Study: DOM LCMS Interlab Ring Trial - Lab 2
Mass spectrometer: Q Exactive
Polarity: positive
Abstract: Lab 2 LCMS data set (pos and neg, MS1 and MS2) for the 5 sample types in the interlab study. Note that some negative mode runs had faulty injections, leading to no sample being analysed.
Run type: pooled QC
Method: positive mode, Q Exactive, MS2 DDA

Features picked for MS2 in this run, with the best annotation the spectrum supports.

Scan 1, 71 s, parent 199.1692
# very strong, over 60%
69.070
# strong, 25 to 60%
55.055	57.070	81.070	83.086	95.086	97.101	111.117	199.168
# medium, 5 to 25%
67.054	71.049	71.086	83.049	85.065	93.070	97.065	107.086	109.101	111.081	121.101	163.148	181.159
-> Ion C12H23O2+, likely [M+H]+ of C12H22O2; structure open.
Structure candidates for C12H22O2 [M+H]+, most likely first: 5-Dodecanolide, CCCCCCCC1CCCC(=O)O1 6% | oct-7-enyl 2-methylpropanoate, C=CCCCCCCOC(=O)C(C)C 4% | none of these 90%
Assigned peaks: 55.055 C4H7+ | 57.070 C4H9+ | 67.054 C5H7+ | 69.070 C5H9+ | 71.049 C4H7O+ | 71.086 C5H11+ | 81.070 C6H9+ | 83.049 C5H7O+ | 83.086 C6H11+ | 85.065 C5H9O+ | 93.070 C7H9+ | 95.086 C7H11+ | 97.065 C6H9O+ | 97.101 C7H13+ | 107.086 C8H11+ loss of C4H12O2 | 109.101 C8H13+ loss of C4H10O2 | 111.081 C7H11O+ loss of C5H12O | 111.117 C8H15+ loss of C4H8O2 | 163.148 C12H19+ loss of 2 H2O | 181.159 C12H21O+ loss of H2O | 199.168 C12H23O2+ (precursor)

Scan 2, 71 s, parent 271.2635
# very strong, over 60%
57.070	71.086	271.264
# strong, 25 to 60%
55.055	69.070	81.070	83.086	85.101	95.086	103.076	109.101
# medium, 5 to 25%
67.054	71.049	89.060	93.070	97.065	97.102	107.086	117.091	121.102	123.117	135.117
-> Ion C17H35O2+, likely [M+H]+ of C17H34O2; structure open. Class: Fatty Acyls.
Structure candidates for C17H34O2 [M+H]+, most likely first: Methyl hexadecanoate, CCCCCCCCCCCCCCCC(=O)OC 38% | none of these 62%
Assigned peaks: 55.055 C4H7+ | 57.070 C4H9+ | 67.054 C5H7+ | 69.070 C5H9+ | 71.049 C4H7O+ | 71.086 C5H11+ | 81.070 C6H9+ | 83.086 C6H11+ | 85.101 C6H13+ | 93.070 C7H9+ | 95.086 C7H11+ | 97.065 C6H9O+ | 97.102 C7H13+ | 103.076 C5H11O2+ | 107.086 C8H11+ | 109.101 C8H13+ | 117.091 C6H13O2+ | 135.117 C10H15+ | 271.264 C17H35O2+ (precursor)

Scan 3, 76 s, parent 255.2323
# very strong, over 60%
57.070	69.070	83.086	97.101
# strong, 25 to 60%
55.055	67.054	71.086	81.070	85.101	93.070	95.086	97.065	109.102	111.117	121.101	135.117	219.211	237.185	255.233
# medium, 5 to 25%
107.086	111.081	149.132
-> Ion formula C16H31O2+; adduct and structure open.
Assigned peaks: 55.055 C4H7+ | 57.070 C4H9+ | 67.054 C5H7+ | 69.070 C5H9+ | 71.086 C5H11+ | 81.070 C6H9+ | 83.086 C6H11+ | 85.101 C6H13+ | 93.070 C7H9+ | 95.086 C7H11+ | 97.065 C6H9O+ | 97.101 C7H13+ | 107.086 C8H11+ | 109.102 C8H13+ | 111.081 C7H11O+ | 111.117 C8H15+ | 135.117 C10H15+ | 219.211 C16H27+ loss of 2 H2O | 255.233 C16H31O2+ (precursor)

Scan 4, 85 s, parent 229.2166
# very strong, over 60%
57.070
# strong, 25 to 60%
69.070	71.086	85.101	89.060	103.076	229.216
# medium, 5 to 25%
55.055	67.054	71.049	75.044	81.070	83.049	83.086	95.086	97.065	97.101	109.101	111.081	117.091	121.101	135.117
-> [M+H]+ of C14H28O2. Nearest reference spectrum Myristic acid, C(CCC)CCCCCCCCCC(=O)O; the fit is partial, so an isomer is as likely. The isomer FA 14:0 fits about as well.
Assigned peaks: 55.055 C4H7+ | 57.070 C4H9+ | 69.070 C5H9+ | 71.049 C4H7O+ | 71.086 C5H11+ | 81.070 C6H9+ | 83.086 C6H11+ | 85.101 C6H13+ | 95.086 C7H11+ | 97.101 C7H13+ | 103.076 C5H11O2+ | 229.216 C14H29O2+ (precursor)

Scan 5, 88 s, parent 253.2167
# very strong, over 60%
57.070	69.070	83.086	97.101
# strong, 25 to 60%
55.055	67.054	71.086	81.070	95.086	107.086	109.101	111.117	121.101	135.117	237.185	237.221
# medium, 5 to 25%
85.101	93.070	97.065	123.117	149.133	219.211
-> Ion formula C16H29O2+; adduct and structure open.
Assigned peaks: 55.055 C4H7+ | 57.070 C4H9+ | 67.054 C5H7+ | 69.070 C5H9+ | 71.086 C5H11+ | 81.070 C6H9+ | 83.086 C6H11+ | 85.101 C6H13+ | 93.070 C7H9+ | 95.086 C7H11+ | 97.065 C6H9O+ | 97.101 C7H13+ | 107.086 C8H11+ | 109.101 C8H13+ | 111.117 C8H15+ | 135.117 C10H15+ | 149.133 C11H17+ | 237.185 C15H25O2+ loss of CH4

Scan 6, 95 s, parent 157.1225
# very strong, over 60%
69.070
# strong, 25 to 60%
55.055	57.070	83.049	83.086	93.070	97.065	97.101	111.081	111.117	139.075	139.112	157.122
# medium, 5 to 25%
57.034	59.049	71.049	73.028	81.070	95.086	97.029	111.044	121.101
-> Ion C9H17O2+, likely [M+H]+ of C9H16O2; structure open.
Structure candidates for C9H16O2 [M+H]+, most likely first: Hept-trans-2-en-1-yl acetate, CCCCC=CCOC(C)=O 5% | hex-2-en-1-yl propanoate, CCCC=CCOC(=O)CC 5% | Delta-nonalactone, CCCCC1CCCC(=O)O1 4% | Allyl hexanoate, C=CCOC(=O)CCCCC 3% | none of these 83%
Assigned peaks: 55.055 C4H7+ | 57.034 C3H5O+ | 57.070 C4H9+ | 59.049 C3H7O+ loss of C6H10O | 69.070 C5H9+ loss of C4H8O2 | 71.049 C4H7O+ loss of C5H10O | 73.028 C3H5O2+ loss of C6H12 | 81.070 C6H9+ loss of C3H8O2 | 83.049 C5H7O+ loss of C4H10O | 83.086 C6H11+ loss of C3H6O2 | 93.070 C7H9+ loss of C2H8O2 | 95.086 C7H11+ loss of C2H6O2 | 97.065 C6H9O+ loss of C3H8O | 97.101 C7H13+ loss of C2H4O2 | 111.081 C7H11O+ loss of C2H6O | 111.117 C8H15+ loss of CH2O2 | 139.112 C9H15O+ loss of H2O | 157.122 C9H17O2+ (precursor)

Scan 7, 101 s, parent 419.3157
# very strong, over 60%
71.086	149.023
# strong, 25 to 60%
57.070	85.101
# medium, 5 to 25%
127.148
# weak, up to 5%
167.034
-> Ion formula C26H43O4+; adduct and structure open. Class: Benzene and substituted derivatives.
Assigned peaks: 57.070 C4H9+ | 71.086 C5H11+ | 85.101 C6H13+ | 127.148 C9H19+ | 149.023 C8H5O3+ | 167.034 C8H7O4+

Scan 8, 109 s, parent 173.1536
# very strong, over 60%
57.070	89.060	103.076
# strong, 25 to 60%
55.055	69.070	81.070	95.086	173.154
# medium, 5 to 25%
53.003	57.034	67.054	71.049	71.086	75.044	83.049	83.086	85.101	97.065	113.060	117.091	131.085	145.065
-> Ion formula C10H21O2+; adduct and structure open. Class: Fatty Acyls.
Assigned peaks: 55.055 C4H7+ | 57.034 C3H5O+ | 57.070 C4H9+ | 67.054 C5H7+ | 69.070 C5H9+ | 71.049 C4H7O+ | 71.086 C5H11+ | 75.044 C3H7O2+ loss of C7H14 | 81.070 C6H9+ loss of C4H12O2 | 83.049 C5H7O+ loss of C5H14O | 83.086 C6H11+ loss of C4H10O2 | 85.101 C6H13+ loss of C4H8O2 | 95.086 C7H11+ loss of C3H10O2 | 103.076 C5H11O2+ loss of C5H10 | 117.091 C6H13O2+ loss of C4H8 | 173.154 C10H21O2+ (precursor)

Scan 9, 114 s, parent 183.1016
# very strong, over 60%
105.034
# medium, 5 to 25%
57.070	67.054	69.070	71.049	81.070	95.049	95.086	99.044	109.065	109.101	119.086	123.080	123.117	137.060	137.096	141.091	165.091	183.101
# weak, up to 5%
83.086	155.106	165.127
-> Ion formula C10H15O3+; adduct and structure open.
Assigned peaks: 57.070 C4H9+ | 67.054 C5H7+ | 69.070 C5H9+ | 71.049 C4H7O+ | 81.070 C6H9+ | 83.086 C6H11+ | 95.049 C6H7O+ loss of C4H8O2 | 95.086 C7H11+ loss of C3H4O3 | 99.044 C5H7O2+ loss of C5H8O | 105.034 C7H5O+ loss of C3H10O2 | 109.065 C7H9O+ loss of C3H6O2 | 109.101 C8H13+ loss of C2H2O3 | 119.086 C9H11+ loss of CH2O2 + H2O | 137.060 C8H9O2+ loss of C2H6O | 137.096 C9H13O+ loss of CH2O2 | 141.091 C8H13O2+ loss of C2H2O | 155.106 C9H15O2+ loss of CO | 165.091 C10H13O2+ loss of H2O | 183.101 C10H15O3+ (precursor)

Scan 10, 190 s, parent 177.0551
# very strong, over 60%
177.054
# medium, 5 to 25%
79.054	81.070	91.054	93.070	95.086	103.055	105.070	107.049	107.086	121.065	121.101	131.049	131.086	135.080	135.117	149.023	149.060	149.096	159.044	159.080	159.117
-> Ion formula C10H9O3+; adduct and structure open.
Assigned peaks: 79.054 C6H7+ loss of C4H2O3 | 91.054 C7H7+ loss of C3H2O3 | 93.070 C7H9+ loss of C3O3 | 103.055 C8H7+ loss of C2H2O3 | 105.070 C8H9+ loss of C2O3 | 107.049 C7H7O+ loss of C3H2O2 | 121.065 C8H9O+ loss of C2O2 | 131.049 C9H7O+ loss of CH2O2 | 149.023 C8H5O3+ loss of C2H4 | 149.060 C9H9O2+ loss of CO | 159.044 C10H7O2+ loss of H2O | 177.054 C10H9O3+ (precursor)

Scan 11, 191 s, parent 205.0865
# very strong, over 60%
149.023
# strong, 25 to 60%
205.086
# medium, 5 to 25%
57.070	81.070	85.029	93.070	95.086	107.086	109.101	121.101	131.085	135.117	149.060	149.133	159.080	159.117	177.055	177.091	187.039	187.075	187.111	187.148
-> Ion formula C12H13O3+; adduct and structure open.
Assigned peaks: 57.070 C4H9+ | 81.070 C6H9+ | 85.029 C4H5O2+ | 93.070 C7H9+ | 107.086 C8H11+ loss of C4H2O3 | 131.085 C10H11+ loss of C2H2O3 | 149.023 C8H5O3+ loss of C4H8 | 149.060 C9H9O2+ loss of C3H4O | 159.080 C11H11O+ loss of CH2O2 | 177.055 C10H9O3+ loss of C2H4 | 177.091 C11H13O2+ loss of CO | 187.075 C12H11O2+ loss of H2O | 205.086 C12H13O3+ (precursor)

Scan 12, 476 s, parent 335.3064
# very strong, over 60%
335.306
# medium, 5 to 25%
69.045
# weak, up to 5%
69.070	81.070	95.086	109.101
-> Ion C21H39N2O+, likely [M+H]+ of C21H38N2O; structure open.
Assigned peaks: 69.045 C3H5N2+ | 95.086 C7H11+ | 335.306 C21H39N2O+ (precursor)
